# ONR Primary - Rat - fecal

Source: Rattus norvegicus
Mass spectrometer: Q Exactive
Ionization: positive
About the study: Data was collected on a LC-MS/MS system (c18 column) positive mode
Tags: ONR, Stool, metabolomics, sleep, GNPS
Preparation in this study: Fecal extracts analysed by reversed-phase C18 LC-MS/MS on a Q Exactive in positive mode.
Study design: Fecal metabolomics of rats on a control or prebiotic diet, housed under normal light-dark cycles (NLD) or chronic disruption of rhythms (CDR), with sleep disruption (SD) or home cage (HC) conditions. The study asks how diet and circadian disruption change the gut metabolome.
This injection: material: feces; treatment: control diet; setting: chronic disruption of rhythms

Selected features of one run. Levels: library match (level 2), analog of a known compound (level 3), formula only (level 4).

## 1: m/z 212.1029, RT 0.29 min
MZ:109.0761, i:100, assignment:C6H9N2+
MZ:212.1026, i:97, assignment:C9H14N3O3+ precursor
MZ:124.0870, i:54, assignment:C6H10N3+
MZ:170.0925, i:37, assignment:C7H12N3O2+
MZ:166.0975, i:30, assignment:C8H12N3O+
MZ:167.1180, i:23
MZ:153.0659, i:18, assignment:C7H9N2O2+
MZ:96.0682, i:14
MZ:194.0927, i:13, assignment:C9H12N3O2+
MZ:168.1119, i:13
MZ:126.1026, i:10, assignment:C6H12N3+
MZ:84.9599, i:7
MZ:153.1021, i:4
MZ:189.0355, i:4
MZ:167.0815, i:4
MZ:125.0710, i:3, assignment:C6H9N2O+
MZ:150.1025, i:3, assignment:C8H12N3+
What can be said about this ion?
Level 3: C9H13N3O3 | [M+H]+ | N-Acetyl-3-methylhistidine or isomer | CC(=O)NC(Cc1cncn1C)C(=O)O. Belongs to Organic acids and derivatives / Carboxylic acids and derivatives.

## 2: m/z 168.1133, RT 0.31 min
MZ:109.0761, i:100, assignment:C6H9N2+
MZ:128.0192, i:37
MZ:168.1120, i:32, assignment:C8H14N3O+ precursor
MZ:126.1026, i:22, assignment:C6H12N3+
MZ:123.0917, i:20, assignment:C7H11N2+
MZ:96.0445, i:15, assignment:C5H6NO+
MZ:150.0551, i:13
MZ:150.1026, i:13, assignment:C8H12N3+
MZ:146.0296, i:12
MZ:131.0189, i:9
MZ:154.0350, i:7
MZ:100.0244, i:7
MZ:138.0551, i:6
MZ:84.9598, i:6
MZ:141.0406, i:5
MZ:118.0348, i:4
MZ:144.9974, i:4
MZ:124.0397, i:4
MZ:145.0347, i:4
MZ:73.0287, i:4
MZ:110.0085, i:3
MZ:122.0600, i:3
MZ:110.0794, i:3
What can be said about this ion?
Ion formula C8H14N3O+; adduct and structure open. Possibly formed in the source. (p = 0.99)

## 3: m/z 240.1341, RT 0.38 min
MZ:240.1349, i:100, assignment:C11H18N3O3+ precursor
MZ:109.0761, i:76, assignment:C6H9N2+
MZ:170.0925, i:31, assignment:C7H12N3O2+
MZ:140.0343, i:30, assignment:C6H6NO3+
MZ:126.1026, i:26, assignment:C6H12N3+
MZ:153.0659, i:16, assignment:C7H9N2O2+
MZ:101.0597, i:13, assignment:C5H9O2+
MZ:196.1446, i:11, assignment:C10H18N3O+
MZ:72.0811, i:11, assignment:C4H10N+
MZ:96.0682, i:11
MZ:194.0818, i:10, assignment:C10H12NO3+
MZ:124.0870, i:7, assignment:C6H10N3+
MZ:84.0808, i:7, assignment:C5H10N+
MZ:55.0548, i:6, assignment:C4H7+
MZ:139.0868, i:6, assignment:C7H11N2O+
MZ:194.1293, i:6, assignment:C10H16N3O+
MZ:224.0910, i:6
MZ:222.1253, i:5
MZ:195.1119, i:5
MZ:136.0758, i:5, assignment:C8H10NO+
MZ:84.9599, i:4
MZ:181.0974, i:4, assignment:C9H13N2O2+
MZ:182.0816, i:3, assignment:C9H12NO3+
MZ:218.0882, i:3
MZ:135.0920, i:3, assignment:C8H11N2+
MZ:200.0406, i:3
MZ:180.0651, i:3, assignment:C9H10NO3+
MZ:174.9913, i:3
MZ:234.9620, i:3
MZ:125.0710, i:3
MZ:82.0653, i:3
MZ:179.0562, i:3
MZ:83.0494, i:3
MZ:59.0496, i:3
MZ:179.1550, i:3
MZ:110.0720, i:3
Best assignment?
Ion C11H18N3O3+, likely [M+H]+ of C11H17N3O3; structure open. (p = 0.97).
Candidates for C11H17N3O3 [M+H]+, with the chance of each: CCCC(=O)NC(Cc1cncn1C)C(=O)O (in silico) 0.21 | not listed 0.79

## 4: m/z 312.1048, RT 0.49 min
MZ:312.1044, i:100, assignment:C12H19NNaO7+ precursor
MZ:212.0897, i:87, assignment:C8H15NNaO4+
MZ:294.0957, i:13, assignment:C12H17NNaO6+
MZ:84.0809, i:11, assignment:C5H10N+
MZ:70.0654, i:7, assignment:C4H8N+
MZ:114.1026, i:6
MZ:122.0713, i:5
MZ:72.0811, i:4, assignment:C4H10N+
MZ:211.1064, i:4
MZ:191.0349, i:3
MZ:128.0815, i:3
MZ:156.0770, i:3
MZ:84.0444, i:3
MZ:136.0759, i:3
MZ:194.0785, i:3
MZ:223.1639, i:3
MZ:64.9220, i:3
MZ:88.9018, i:3
Annotation?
Ion C12H19NNaO7+, likely [M+Na]+ of C12H19NO7; structure open. Class: Carboxylic acids and derivatives. (p = 0.93).
Candidates for C12H19NO7 [M+Na]+, with the chance of each: O=C(O)CCCCCC(NC(=O)CCC(=O)O)C(=O)O (in silico) 0.15 | not listed 0.85

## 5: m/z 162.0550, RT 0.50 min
MZ:162.0551, i:100, assignment:C9H8NO2+ precursor
MZ:134.0600, i:12, assignment:C8H8NO+
MZ:84.9599, i:11
MZ:144.0444, i:6, assignment:C9H6NO+
MZ:120.0809, i:5
MZ:116.0497, i:4, assignment:C8H6N+
MZ:139.9819, i:4
MZ:102.9703, i:3
MZ:106.0654, i:2, assignment:C7H8N+
MZ:121.0845, i:1
MZ:123.0921, i:1
MZ:91.0542, i:1, assignment:C7H7+
MZ:107.0492, i:1, assignment:C7H7O+
MZ:105.0703, i:1
MZ:103.0545, i:1, assignment:C8H7+
MZ:133.0652, i:1
MZ:117.0697, i:1
MZ:135.0805, i:1
What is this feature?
Ion C9H8NO2+, likely [M+H]+ of C9H7NO2; structure open. (p = 0.96).
Candidates for C9H7NO2 [M+H]+, with the chance of each: 3-hydroxy-1H-quinolin-2-one, O=c1[nH]c2ccccc2cc1O 0.21 | quinoline-2,6-diol, Oc1ccc2nc(O)ccc2c1 0.04 | 2,8-Quinolinediol, O=c1ccc2cccc(O)c2[nH]1 0.03 | not listed 0.72

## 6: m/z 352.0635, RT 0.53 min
MZ:122.0271, i:100, assignment:C3H8NO2S+
MZ:231.0436, i:49, assignment:C8H11N2O4S+
MZ:223.0210, i:44, assignment:C6H11N2O3S2+
MZ:195.0258, i:43, assignment:C5H11N2O2S2+
MZ:177.9995, i:24, assignment:C5H8NO2S2+
MZ:84.0446, i:20, assignment:C4H6NO+
MZ:130.0498, i:12, assignment:C5H8NO3+
MZ:199.0710, i:6, assignment:C8H11N2O4+
MZ:352.0632, i:5, assignment:C11H18N3O6S2+ precursor
MZ:254.1110, i:5
MZ:120.0813, i:5, assignment:C8H10N+
MZ:219.9456, i:3
MZ:185.0376, i:3
MZ:335.0353, i:3
MZ:74.0062, i:3
MZ:334.1343, i:3
Identity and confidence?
Ion formula C11H18N3O6S2+; adduct and structure open. Class: Carboxylic acids and derivatives. (p = 0.99).
Candidates, with the chance of each: NC(CCC(=O)NC(CSSCC(N)C(=O)O)C(=O)O)C(=O)O as [M+H-H2O]+ 0.19 | NC(CCC(=O)NC1CSSCC(C(=O)O)NC1=O)C(=O)O as [M+H]+ 0.08 | not listed 0.73

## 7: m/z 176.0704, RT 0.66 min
MZ:176.0706, i:100, assignment:C10H10NO2+ precursor
MZ:158.0603, i:40, assignment:C10H8NO+
MZ:128.9506, i:15
MZ:146.9611, i:9
MZ:130.0654, i:8, assignment:C9H8N+
MZ:148.1118, i:4
MZ:125.0022, i:4
MZ:135.9451, i:4
MZ:125.9613, i:3
MZ:158.0965, i:3
MZ:153.9556, i:3
MZ:88.0216, i:3
MZ:70.0657, i:2
MZ:55.9347, i:2
MZ:61.0112, i:2
MZ:142.0778, i:2
MZ:88.9686, i:2
MZ:159.0632, i:2
MZ:142.1230, i:2
MZ:134.0600, i:2, assignment:C8H8NO+
Identity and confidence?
Ion C10H10NO2+, likely [M+H]+ of C10H9NO2; structure open. (p = 0.93)

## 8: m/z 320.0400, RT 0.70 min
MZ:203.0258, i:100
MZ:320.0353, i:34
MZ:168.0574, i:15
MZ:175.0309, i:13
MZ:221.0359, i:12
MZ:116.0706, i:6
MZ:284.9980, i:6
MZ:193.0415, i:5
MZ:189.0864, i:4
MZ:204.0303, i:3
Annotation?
No annotation.

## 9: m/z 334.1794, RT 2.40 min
MZ:127.0867, i:100, assignment:C6H11N2O+
MZ:175.0900, i:54, assignment:C7H15N2OS+
MZ:123.0440, i:21, assignment:C7H7O2+
MZ:104.0530, i:20, assignment:C4H10NS+
MZ:86.0963, i:9, assignment:C5H12N+
MZ:203.0854, i:8, assignment:C8H15N2O2S+
MZ:72.0811, i:5, assignment:C4H10N+
MZ:106.8799, i:5
Annotation?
Ion C14H28N3O4S+, likely [M+H]+ of C14H27N3O4S; structure open. (p = 0.99)

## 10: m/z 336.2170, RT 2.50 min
MZ:336.2165, i:100, assignment:C19H30NO4+ precursor
MZ:91.0541, i:52, assignment:C7H7+
MZ:244.1543, i:16, assignment:C12H22NO4+
MZ:72.0813, i:11, assignment:C4H10N+
MZ:58.0658, i:3, assignment:C3H8N+
MZ:166.0866, i:3, assignment:C9H12NO2+
MZ:143.1190, i:3
MZ:86.0967, i:3, assignment:C5H12N+
MZ:187.0146, i:3
MZ:85.0651, i:2, assignment:C5H9O+
What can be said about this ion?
Best ion formula, uncertain: C19H30NO4+. (p = 0.74)

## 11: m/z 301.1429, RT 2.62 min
MZ:149.0598, i:100, assignment:C9H9O2+
MZ:173.0961, i:31, assignment:C12H13O+
MZ:140.0707, i:25
MZ:112.0758, i:24
MZ:191.1068, i:20, assignment:C12H15O2+
MZ:266.1747, i:16
MZ:147.0807, i:15, assignment:C10H11O+
MZ:255.1018, i:12, assignment:C16H15O3+
MZ:183.0292, i:12
MZ:283.0970, i:6
MZ:123.0438, i:5, assignment:C7H7O2+
MZ:145.0645, i:4, assignment:C10H9O+
MZ:86.0964, i:4
MZ:165.0182, i:4, assignment:C8H5O4+
MZ:184.1339, i:4
MZ:283.1346, i:4
MZ:142.1233, i:3
MZ:149.0971, i:3
MZ:100.0760, i:3
MZ:101.0597, i:3
MZ:211.0759, i:3
MZ:237.9096, i:3
What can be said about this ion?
Ion formula C18H21O4+; adduct and structure open. (p = 0.99)

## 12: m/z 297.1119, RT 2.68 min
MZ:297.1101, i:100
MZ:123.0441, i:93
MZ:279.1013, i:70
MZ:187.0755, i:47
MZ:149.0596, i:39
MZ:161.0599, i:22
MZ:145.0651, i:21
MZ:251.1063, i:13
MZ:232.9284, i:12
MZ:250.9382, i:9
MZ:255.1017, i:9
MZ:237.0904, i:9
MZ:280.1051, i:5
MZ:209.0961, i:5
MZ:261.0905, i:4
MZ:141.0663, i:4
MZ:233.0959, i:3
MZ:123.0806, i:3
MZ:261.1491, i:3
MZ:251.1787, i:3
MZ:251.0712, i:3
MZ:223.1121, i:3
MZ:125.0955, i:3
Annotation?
No annotation.

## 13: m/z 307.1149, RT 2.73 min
MZ:307.1156, i:100, assignment:C14H20NaO6+ precursor
MZ:289.1041, i:77, assignment:C14H18NaO5+
MZ:93.0701, i:9, assignment:C7H9+
MZ:119.0855, i:9, assignment:C9H11+
MZ:179.1425, i:8, assignment:C12H19O+
MZ:107.0489, i:8, assignment:C7H7O+
MZ:105.0698, i:8, assignment:C8H9+
MZ:246.0776, i:7
MZ:165.0906, i:6, assignment:C10H13O2+
MZ:217.1290, i:6
MZ:163.1286, i:6
What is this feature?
Ion C14H20NaO6+, likely [M+Na]+ of C14H20O6; structure open. (p = 0.94)

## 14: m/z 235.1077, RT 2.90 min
MZ:235.1086, i:100, assignment:C12H15N2O3+ precursor
MZ:217.0977, i:78, assignment:C12H13N2O2+
MZ:191.0815, i:54, assignment:C10H11N2O2+
MZ:147.0921, i:16, assignment:C9H11N2+
MZ:189.1031, i:11, assignment:C11H13N2O+
MZ:217.1226, i:9
MZ:175.1123, i:6
MZ:175.0757, i:6, assignment:C11H11O2+
MZ:189.1281, i:6
MZ:147.0809, i:4, assignment:C10H11O+
MZ:171.1179, i:3
Best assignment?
Ion C12H15N2O3+, likely [M+H]+ of C12H14N2O3; structure open. (p = 0.95).
Candidates for C12H14N2O3 [M+H]+, with the chance of each: 4-(2-hydroxyethyl)-6,7-dimethyl-1H-quinoxaline-2,3-dione, Cc1cc2[nH]c(=O)c(=O)n(CCO)c2cc1C 0.29 | not listed 0.71

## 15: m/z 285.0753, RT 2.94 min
MZ:183.0289, i:100, assignment:C8H7O5+
MZ:165.0184, i:83, assignment:C8H5O4+
MZ:285.0760, i:26, assignment:C16H13O5+ precursor
MZ:225.0919, i:10
MZ:239.1801, i:5
MZ:121.0652, i:4, assignment:C8H9O+
MZ:141.0184, i:3
MZ:81.0702, i:3
MZ:107.0495, i:3
What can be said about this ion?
Ion C16H13O5+, likely [M+H]+ of C16H12O5; structure open. (p = 0.71)

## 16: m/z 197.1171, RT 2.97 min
MZ:91.0543, i:100, assignment:C7H7+
MZ:121.0285, i:60
MZ:113.9639, i:40
MZ:179.1064, i:24, assignment:C11H15O2+
MZ:197.1174, i:20, assignment:C11H17O3+ precursor
MZ:131.9746, i:14
MZ:113.0598, i:13, assignment:C6H9O2+
MZ:133.1014, i:12, assignment:C10H13+
MZ:135.1170, i:11, assignment:C10H15+
MZ:137.0963, i:10, assignment:C9H13O+
MZ:72.9375, i:10
MZ:114.9651, i:9
MZ:109.1015, i:8, assignment:C8H13+
MZ:105.0699, i:7, assignment:C8H9+
MZ:161.0966, i:7, assignment:C11H13O+
MZ:107.0860, i:5, assignment:C8H11+
MZ:181.1010, i:4
MZ:153.0913, i:4, assignment:C9H13O2+
MZ:151.1116, i:4, assignment:C10H15O+
MZ:67.0546, i:4
MZ:115.9644, i:3
MZ:81.0701, i:3
What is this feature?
Ion formula C11H17O3+; adduct and structure open. (p = 1.00).
Candidates for C11H16O3 [M+H]+, with the chance of each: Loliolide, CC1(C)CC(O)CC2(C)OC(=O)C=C12 0.26 | CC1(C)CCC(O)C2(C)OC(=O)C=C12 (in silico) 0.04 | not listed 0.70

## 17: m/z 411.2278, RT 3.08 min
MZ:180.1020, i:100, assignment:C10H14NO2+
MZ:138.0914, i:16, assignment:C8H12NO+
MZ:305.1857, i:12, assignment:C17H25N2O3+
MZ:274.1438, i:12, assignment:C16H20NO3+
MZ:107.0491, i:10, assignment:C7H7O+
MZ:182.1180, i:9, assignment:C10H16NO2+
MZ:168.1025, i:7, assignment:C9H14NO2+
MZ:245.1651, i:6, assignment:C15H21N2O+
MZ:181.1055, i:4
Annotation?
Ion C24H31N2O4+, likely [M+H]+ of C24H30N2O4; structure open. (p = 0.88)

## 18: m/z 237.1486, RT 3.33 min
MZ:95.0856, i:100, assignment:C7H11+
MZ:237.1473, i:73, assignment:C14H21O3+ precursor
MZ:109.1012, i:72, assignment:C8H13+
MZ:177.1277, i:39, assignment:C12H17O+
MZ:219.1382, i:33, assignment:C14H19O2+
MZ:121.1015, i:33, assignment:C9H13+
MZ:107.0855, i:30, assignment:C8H11+
MZ:123.1171, i:28, assignment:C9H15+
MZ:81.0703, i:27, assignment:C6H9+
MZ:174.0378, i:27
MZ:93.0704, i:24, assignment:C7H9+
MZ:191.1435, i:23, assignment:C13H19O+
MZ:159.1179, i:19
MZ:177.1646, i:18
MZ:163.1125, i:18, assignment:C11H15O+
MZ:71.0497, i:16
MZ:107.0497, i:10, assignment:C7H7O+
MZ:97.1015, i:10, assignment:C7H13+
MZ:121.0649, i:9, assignment:C8H9O+
MZ:55.0549, i:9, assignment:C4H7+
MZ:67.0548, i:9, assignment:C5H7+
MZ:137.1329, i:9
MZ:135.1177, i:8, assignment:C10H15+
MZ:119.0859, i:8, assignment:C9H11+
MZ:173.1338, i:8
MZ:83.0859, i:8, assignment:C6H11+
MZ:79.0548, i:8, assignment:C6H7+
MZ:85.0650, i:8, assignment:C5H9O+
MZ:167.0710, i:7, assignment:C9H11O3+
MZ:153.0921, i:7, assignment:C9H13O2+
MZ:125.0962, i:7, assignment:C8H13O+
MZ:145.1012, i:7, assignment:C11H13+
MZ:97.0650, i:6, assignment:C6H9O+
MZ:57.0705, i:6, assignment:C4H9+
MZ:133.1022, i:6, assignment:C10H13+
MZ:135.0812, i:6, assignment:C9H11O+
Which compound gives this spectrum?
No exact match. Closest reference: 2-(6-hydroxy-6-methyloctyl)-2H-furan-5-one, CCC(C)(O)CCCCCC1C=CC(=O)O1 ([M+H-H2O]+ 209.1536), shifted by +27.9949 (+CO). Ion formula C14H21O3+. The link is tentative.
